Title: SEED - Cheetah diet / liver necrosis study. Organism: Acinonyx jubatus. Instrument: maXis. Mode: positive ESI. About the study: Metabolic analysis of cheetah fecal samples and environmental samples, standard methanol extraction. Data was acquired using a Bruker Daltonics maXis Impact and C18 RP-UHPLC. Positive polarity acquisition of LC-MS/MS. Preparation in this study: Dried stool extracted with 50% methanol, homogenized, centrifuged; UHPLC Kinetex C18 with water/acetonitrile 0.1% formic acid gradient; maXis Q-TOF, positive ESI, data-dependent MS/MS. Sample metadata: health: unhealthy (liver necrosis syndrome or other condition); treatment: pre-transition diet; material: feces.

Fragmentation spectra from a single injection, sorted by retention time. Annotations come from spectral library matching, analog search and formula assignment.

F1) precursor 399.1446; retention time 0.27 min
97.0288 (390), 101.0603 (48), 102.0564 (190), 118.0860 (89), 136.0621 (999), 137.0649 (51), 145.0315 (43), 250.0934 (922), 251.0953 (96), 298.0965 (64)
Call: Level 3: C15H22N6O5S | [M+H]+ | S-adenosyl-L-methionine or isomer | C1(n2cnc3c(N)ncnc32)OC(C[S+](C)CCC(N)C(=O)[O-])C(O)C1O. Class: Nucleosides, nucleotides, and analogues > 5-deoxyribonucleosides.

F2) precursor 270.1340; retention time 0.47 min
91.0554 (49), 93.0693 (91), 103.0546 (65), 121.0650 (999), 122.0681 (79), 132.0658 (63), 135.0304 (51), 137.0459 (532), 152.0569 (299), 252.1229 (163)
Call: Fragment formulas: 252.1229 C13H18NO4+, 132.0658 C5H10NO3+, 121.0650 C8H9O+, 103.0546 C8H7+, 93.0693 C7H9+. Likely formula C13H19NO5 ([M+H]+, ion C13H20NO5+). Likely class: Phenols. Estimated probability 0.95.

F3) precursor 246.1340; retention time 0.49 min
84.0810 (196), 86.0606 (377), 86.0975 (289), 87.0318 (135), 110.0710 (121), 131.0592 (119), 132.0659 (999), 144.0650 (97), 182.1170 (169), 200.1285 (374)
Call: The ion is C11H20NO5+. This ion alone may not settle the call. Estimated probability 0.97.

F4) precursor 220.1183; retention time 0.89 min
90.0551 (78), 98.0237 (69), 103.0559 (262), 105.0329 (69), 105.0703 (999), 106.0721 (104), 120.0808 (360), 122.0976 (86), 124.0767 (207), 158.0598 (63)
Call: The ion is C9H18NO5+. Estimated probability 0.93.
Ranked candidates for C9H17NO5 [M+H]+: pantothenic acid, CC(C)(CO)C(O)C(=O)NCCC(=O)O 34%; Hyacinthacine c2, OCC1CC(O)C2C(O)C(O)C(CO)N12 4%; something else 62%

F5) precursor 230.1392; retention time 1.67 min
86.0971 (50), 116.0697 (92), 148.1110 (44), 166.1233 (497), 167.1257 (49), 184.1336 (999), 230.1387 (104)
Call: Likely formula C11H19NO4 ([M+H]+, ion C11H20NO4+). Likely class: Carboxylic acids and derivatives. Estimated probability 0.98.

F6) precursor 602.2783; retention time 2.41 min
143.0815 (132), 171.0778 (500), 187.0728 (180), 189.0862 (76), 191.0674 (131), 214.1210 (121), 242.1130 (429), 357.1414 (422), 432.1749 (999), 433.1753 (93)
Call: Peaks explained: 357.1414 C14H21N4O7+, 187.0728 C8H7N6+, 143.0815 C6H11N2O2+. Likely formula C24H39N7O11 ([M+H]+, ion C24H40N7O11+). Estimated probability 0.96.

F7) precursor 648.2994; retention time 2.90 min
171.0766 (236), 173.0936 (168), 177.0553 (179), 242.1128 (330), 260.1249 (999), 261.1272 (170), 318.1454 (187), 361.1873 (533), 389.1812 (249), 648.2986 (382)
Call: Likely formula C29H41N7O10 ([M+H]+, ion C29H42N7O10+). Likely class: Polypeptides. Estimated probability 0.91.

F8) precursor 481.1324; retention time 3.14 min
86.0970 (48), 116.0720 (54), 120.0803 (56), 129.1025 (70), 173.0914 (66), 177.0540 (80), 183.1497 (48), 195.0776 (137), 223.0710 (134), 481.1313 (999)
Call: The ion is best explained as C18H20F2N8O4P+.

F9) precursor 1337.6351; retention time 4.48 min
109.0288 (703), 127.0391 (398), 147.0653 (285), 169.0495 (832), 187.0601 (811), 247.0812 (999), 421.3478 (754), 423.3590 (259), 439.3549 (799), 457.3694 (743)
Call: Peaks explained: 247.0812 C10H15O7+, 187.0601 C8H11O5+, 169.0495 C8H9O4+. The ion is C63H101O30+. Estimated probability 0.99.

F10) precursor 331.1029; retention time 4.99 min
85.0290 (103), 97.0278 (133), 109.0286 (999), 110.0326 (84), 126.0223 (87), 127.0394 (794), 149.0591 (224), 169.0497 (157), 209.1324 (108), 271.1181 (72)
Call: The ion is C14H19O9+. Likely class: Carboxylic acids and derivatives. Estimated probability 1.00.
Ranked candidates for C14H20O10 [M+H-H2O]+: CC(=O)OCC1OC(O)C(OC(C)=O)C(OC(C)=O)C1OC(C)=O 18%; something else 82%

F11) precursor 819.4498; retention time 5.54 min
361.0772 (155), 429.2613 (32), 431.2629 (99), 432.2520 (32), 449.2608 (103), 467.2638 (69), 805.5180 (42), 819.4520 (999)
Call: The ion is C42H68NaO14+. Estimated probability 0.97.
Ranked candidates for C42H68O14 [M+Na]+: Soyasaponin III, CC1(C)CC(O)C2(C)CCC3(C)C(=CCC4C5(C)CCC(OC6OC(C(=O)O)C(O)C(O)C6OC6OC(CO)C(O)C(O)C6O)C(C)(CO)C5CCC43C)C2C1 38%; CC1(C)CC2C3=CCC4C5(C)CCC(OC6OC(C(=O)O)C(O)C(O)C6OC6OC(CO)C(O)C(O)C6O)C(C)(CO)C5CCC4(C)C3(C)CCC2(C)CC1O 6%; something else 56%

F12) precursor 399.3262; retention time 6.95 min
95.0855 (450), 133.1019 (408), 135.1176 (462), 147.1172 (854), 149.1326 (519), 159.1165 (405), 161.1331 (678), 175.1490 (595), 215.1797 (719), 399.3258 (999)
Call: Level 3: related to the [M+H-2H2O]+ ion of 5beta-Cholestane-3alpha,7alpha,26-triol, CC(CO)CCCC(C)C1CCC2C3C(O)CC4CC(O)CCC4(C)C3CCC12C, with +O -H2 (+13.9793 Da). (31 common, 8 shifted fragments) Ion formula C27H43O2+. Suggests CH2 oxidized to a carbonyl.

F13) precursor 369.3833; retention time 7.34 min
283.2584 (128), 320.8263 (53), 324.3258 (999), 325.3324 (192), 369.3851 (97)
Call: The ion is C23H49N2O+. Estimated probability 1.00.
Ranked candidates for C23H48N2O [M+H]+: Stearamidopropyl dimethylamine, CCCCCCCCCCCCCCCCCC(=O)NCCCN(C)C 21%; N-[3-(dimethylamino)propyl]-16-methylheptadecanamide, CC(C)CCCCCCCCCCCCCCC(=O)NCCCN(C)C 14%; something else 65%
